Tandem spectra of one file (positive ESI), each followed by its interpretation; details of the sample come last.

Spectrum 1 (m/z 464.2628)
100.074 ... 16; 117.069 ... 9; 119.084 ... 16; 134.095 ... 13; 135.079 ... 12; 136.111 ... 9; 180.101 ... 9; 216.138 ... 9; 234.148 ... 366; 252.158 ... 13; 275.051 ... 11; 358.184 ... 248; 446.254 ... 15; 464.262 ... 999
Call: Best ion formula, uncertain: C25H38NO7+. (p = 0.54). Eluted at 4.6 min.
Fragment ions: 100.074: C5H10NO+; 119.084: C9H11+; 234.148: C14H20NO2+; 358.184: C17H28NO7+; 464.262: C25H38NO7+ (precursor)

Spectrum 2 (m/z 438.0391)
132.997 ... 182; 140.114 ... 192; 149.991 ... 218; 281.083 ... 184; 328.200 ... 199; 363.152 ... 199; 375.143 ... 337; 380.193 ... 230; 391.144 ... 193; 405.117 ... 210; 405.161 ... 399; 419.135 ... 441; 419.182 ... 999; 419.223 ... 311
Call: No confident match or formula. Eluted at 3.7 min.

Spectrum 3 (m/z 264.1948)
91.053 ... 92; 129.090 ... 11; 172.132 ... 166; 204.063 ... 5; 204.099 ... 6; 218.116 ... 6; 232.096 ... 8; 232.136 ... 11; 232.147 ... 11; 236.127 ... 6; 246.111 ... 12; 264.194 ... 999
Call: C16H26NO2+; most likely C16H26NO2 as [M]+. No structure assigned. (p = 0.91). Eluted at 4.0 min.
Candidates, with the chance of each: COC(=O)CCCCC[N+](C)(C)Cc1ccccc1 as [M]+ (in silico) (0.21); methyl 6-[benzyl(ethyl)amino]hexanoate, CCN(CCCCCC(=O)OC)Cc1ccccc1 as [M+H]+ (0.09); not listed (0.70)
Fragment ions: 91.053: C7H7+; 129.090: C7H13O2+; 172.132: C9H18NO2+ (C7H8 lost); 264.194: C16H26NO2+ (precursor)

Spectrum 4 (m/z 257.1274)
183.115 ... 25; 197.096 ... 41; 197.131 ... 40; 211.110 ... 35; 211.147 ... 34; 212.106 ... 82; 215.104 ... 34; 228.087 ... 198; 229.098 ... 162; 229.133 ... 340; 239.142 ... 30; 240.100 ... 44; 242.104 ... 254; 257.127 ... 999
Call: Ion formula C15H17N2O2+; adduct and structure open. (p = 1.00). Eluted at 6.4 min.
Fragment ions: 183.115: C14H15+ (CH2N2O2 lost); 212.106: C14H14NO+ (CH3NO lost); 228.087: C13H12N2O2+•; 229.133: C14H17N2O+ (CO lost); 240.100: C15H14NO2+ (NH3 lost); 242.104: C14H14N2O2+•; 257.127: C15H17N2O2+ (precursor)

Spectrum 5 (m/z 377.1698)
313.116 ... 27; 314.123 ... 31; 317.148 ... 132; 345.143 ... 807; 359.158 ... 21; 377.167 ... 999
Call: C19H25N2O6+; most likely C19H24N2O6 as [M+H]+. No structure assigned. (p = 0.95). Eluted at 3.5 min.
Fragment ions: 317.148: C17H21N2O4+ (C2H4O2 lost); 345.143: C18H21N2O5+ (CH4O lost); 377.167: C19H25N2O6+ (precursor)

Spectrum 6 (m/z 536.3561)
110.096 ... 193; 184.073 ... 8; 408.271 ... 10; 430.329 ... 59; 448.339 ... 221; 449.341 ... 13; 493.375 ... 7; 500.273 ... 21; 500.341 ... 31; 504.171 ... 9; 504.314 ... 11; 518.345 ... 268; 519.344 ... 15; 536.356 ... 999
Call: Best ion formula, uncertain: C30H50NO7+. (p = 0.58). Eluted at 6.3 min.
Fragment ions: 110.096: C7H12N+; 430.329: C27H44NO3+; 448.339: C27H46NO4+ (C3H4O3 lost); 518.345: C30H48NO6+ (H2O lost); 536.356: C30H50NO7+ (precursor)

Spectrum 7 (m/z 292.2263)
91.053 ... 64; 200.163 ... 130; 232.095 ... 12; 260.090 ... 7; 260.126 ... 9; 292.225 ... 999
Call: C18H30NO2+; most likely C18H29NO2 as [M+H]+. No structure assigned. (p = 0.91). Eluted at 5.2 min.
Fragment ions: 91.053: C7H7+; 200.163: C11H22NO2+ (C7H8 lost); 292.225: C18H30NO2+ (precursor)

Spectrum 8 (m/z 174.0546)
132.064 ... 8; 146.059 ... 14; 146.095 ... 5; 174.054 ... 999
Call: C10H8NO2+; most likely C10H7NO2 as [M+H]+. No structure assigned. (p = 0.91). Eluted at 1.0 min.
Candidates for C10H7NO2 [M+H]+, with the chance of each: 8-hydroxyisoquinoline-5-carbaldehyde, O=Cc1ccc(O)c2cnccc12 (0.10); N-Phenylmaleimide, O=C1C=CC(=O)N1c1ccccc1 (0.04); 2-quinolinecarboxylic acid, O=C(O)c1ccc2ccccc2n1 (0.04); not listed (0.82)
Fragment ions: 146.059: C9H8NO+ (CO lost); 174.054: C10H8NO2+ (precursor)

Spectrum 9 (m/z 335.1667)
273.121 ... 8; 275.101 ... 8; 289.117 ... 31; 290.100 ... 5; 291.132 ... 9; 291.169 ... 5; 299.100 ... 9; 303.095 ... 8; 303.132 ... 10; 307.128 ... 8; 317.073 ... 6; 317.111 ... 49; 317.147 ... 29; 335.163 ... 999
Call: No confident match or formula. Eluted at 2.4 min.

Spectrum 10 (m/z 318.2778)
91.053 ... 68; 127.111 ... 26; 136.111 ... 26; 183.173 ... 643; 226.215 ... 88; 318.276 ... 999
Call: Ion formula C21H36NO+; adduct and structure open. Likely class: Benzene and substituted derivatives. (p = 1.00). Eluted at 7.4 min.
Fragment ions: 91.053: C7H7+; 127.111: C8H15O+; 183.173: C12H23O+; 226.215: C14H28NO+ (C7H8 lost); 318.276: C21H36NO+ (precursor)

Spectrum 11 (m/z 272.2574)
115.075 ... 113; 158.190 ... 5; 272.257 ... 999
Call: Ion formula C16H34NO2+; adduct and structure open. (p = 1.00). Eluted at 6.2 min.
Fragment ions: 115.075: C6H11O2+; 158.190: C10H24N+; 272.257: C16H34NO2+ (precursor)

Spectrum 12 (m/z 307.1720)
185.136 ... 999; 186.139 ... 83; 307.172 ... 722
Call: Unassigned. Eluted at 4.2 min.

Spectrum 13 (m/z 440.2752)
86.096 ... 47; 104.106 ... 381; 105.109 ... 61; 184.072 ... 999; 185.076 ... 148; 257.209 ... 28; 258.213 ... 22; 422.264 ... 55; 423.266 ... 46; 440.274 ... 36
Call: Fragments are those of a lysophosphatidylcholine. Mass fits LPC 12:0, C20H42NO7P, as [M+H]+. Eluted at 7.7 min.
Fragment ions: 86.096: C5H12N+; 104.106: C5H14NO+; 184.072: C5H15NO4P+; 422.264: C20H41NO6P+ (H2O lost); 440.274: C20H43NO7P+ (precursor)

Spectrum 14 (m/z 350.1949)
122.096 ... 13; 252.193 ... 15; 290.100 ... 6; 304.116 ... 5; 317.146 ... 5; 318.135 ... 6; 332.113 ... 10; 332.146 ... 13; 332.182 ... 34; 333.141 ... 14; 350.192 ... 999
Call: Unassigned. Eluted at 3.2 min.

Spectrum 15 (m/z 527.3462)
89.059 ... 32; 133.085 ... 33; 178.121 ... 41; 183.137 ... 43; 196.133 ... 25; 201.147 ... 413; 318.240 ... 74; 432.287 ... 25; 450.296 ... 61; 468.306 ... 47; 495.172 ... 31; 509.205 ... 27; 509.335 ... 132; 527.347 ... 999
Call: Best ion formula, uncertain: C31H47N2O5+. (p = 0.83). Eluted at 6.1 min.
Fragment ions: 178.121: C11H16NO+; 183.137: C11H19O2+; 196.133: C11H18NO2+; 201.147: C11H21O3+; 318.240: C20H32NO2+; 432.287: C29H38NO2+ (C2H9NO3 lost); 450.296: C29H40NO3+ (C2H7NO2 lost); 509.335: C31H45N2O4+ (H2O lost); 527.347: C31H47N2O5+ (precursor)

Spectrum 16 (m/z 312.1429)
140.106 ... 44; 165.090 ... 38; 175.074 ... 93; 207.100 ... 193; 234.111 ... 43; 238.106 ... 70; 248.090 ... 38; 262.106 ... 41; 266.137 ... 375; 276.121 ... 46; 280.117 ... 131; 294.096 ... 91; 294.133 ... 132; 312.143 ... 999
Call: C15H22NO6+; most likely C15H21NO6 as [M+H]+. No structure assigned. (p = 0.90). Eluted at 3.1 min.
Candidates for C15H21NO6 [M+H]+, with the chance of each: Domoic acid, CC(=CC=CC(C)C(=O)O)C1CNC(C(=O)O)C1CC(=O)O (0.22); not listed (0.78)
Fragment ions: 140.106: C8H14NO+; 165.090: C10H13O2+; 175.074: C11H11O2+; 207.100: C12H15O3+; 234.111: C13H16NO3+ (C2H6O3 lost); 238.106: C12H16NO4+ (C3H6O2 lost); 248.090: C13H14NO4+ (C2H8O2 lost); 262.106: C14H16NO4+ (CH6O2 lost); 266.137: C14H20NO4+ (CH2O2 lost); 276.121: C15H18NO4+ (2 H2O lost); 280.117: C14H18NO5+ (CH4O lost); 294.133: C15H20NO5+ (H2O lost); 312.143: C15H22NO6+ (precursor)

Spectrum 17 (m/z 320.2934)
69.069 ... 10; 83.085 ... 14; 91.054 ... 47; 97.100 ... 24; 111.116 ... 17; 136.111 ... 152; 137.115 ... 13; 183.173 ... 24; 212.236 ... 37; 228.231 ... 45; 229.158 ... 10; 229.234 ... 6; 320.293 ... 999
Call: Ion formula C21H38NO+; adduct and structure open. Likely class: Benzene and substituted derivatives. (p = 1.00). Eluted at 7.4 min.
Fragment ions: 69.069: C5H9+; 83.085: C6H11+; 91.054: C7H7+; 97.100: C7H13+; 111.116: C8H15+; 136.111: C9H14N+; 183.173: C12H23O+; 212.236: C14H30N+; 228.231: C14H30NO+ (C7H8 lost); 320.293: C21H38NO+ (precursor)

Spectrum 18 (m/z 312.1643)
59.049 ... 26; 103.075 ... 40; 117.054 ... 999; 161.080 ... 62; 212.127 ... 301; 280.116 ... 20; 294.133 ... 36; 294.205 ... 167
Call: Ion formula C12H26NO8+; adduct and structure open. Likely class: Carboxylic acids and derivatives. (p = 0.99). Eluted at 4.0 min.
Fragment ions: 117.054: C5H9O3+; 161.080: C7H13O4+; 212.127: C11H18NO3+

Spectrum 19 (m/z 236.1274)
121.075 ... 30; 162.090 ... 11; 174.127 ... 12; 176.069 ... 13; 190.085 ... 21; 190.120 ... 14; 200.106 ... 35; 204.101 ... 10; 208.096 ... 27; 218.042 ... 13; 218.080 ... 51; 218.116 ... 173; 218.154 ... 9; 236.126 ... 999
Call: Ion formula C13H18NO3+; adduct and structure open. (p = 1.00). Eluted at 2.1 min.
Fragment ions: 162.090: C10H12NO+ (C3H6O2 lost); 174.127: C12H16N+ (CH2O3 lost); 176.069: C10H10NO2+ (C3H8O lost); 190.085: C11H12NO2+ (C2H6O lost); 200.106: C13H14NO+ (2 H2O lost); 204.101: C12H14NO2+ (CH4O lost); 208.096: C11H14NO3+ (C2H4 lost); 218.116: C13H16NO2+ (H2O lost); 236.126: C13H18NO3+ (precursor)

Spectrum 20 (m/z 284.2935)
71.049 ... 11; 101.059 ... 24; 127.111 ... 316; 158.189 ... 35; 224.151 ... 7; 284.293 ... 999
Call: Ion formula C18H38NO+; adduct and structure open. (p = 0.99). Eluted at 7.0 min.
Fragment ions: 127.111: C8H15O+; 158.189: C10H24N+; 284.293: C18H38NO+ (precursor)

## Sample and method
Source given for the study: environmental samples
MS platform: LTQ Orbitrap Elite
Material: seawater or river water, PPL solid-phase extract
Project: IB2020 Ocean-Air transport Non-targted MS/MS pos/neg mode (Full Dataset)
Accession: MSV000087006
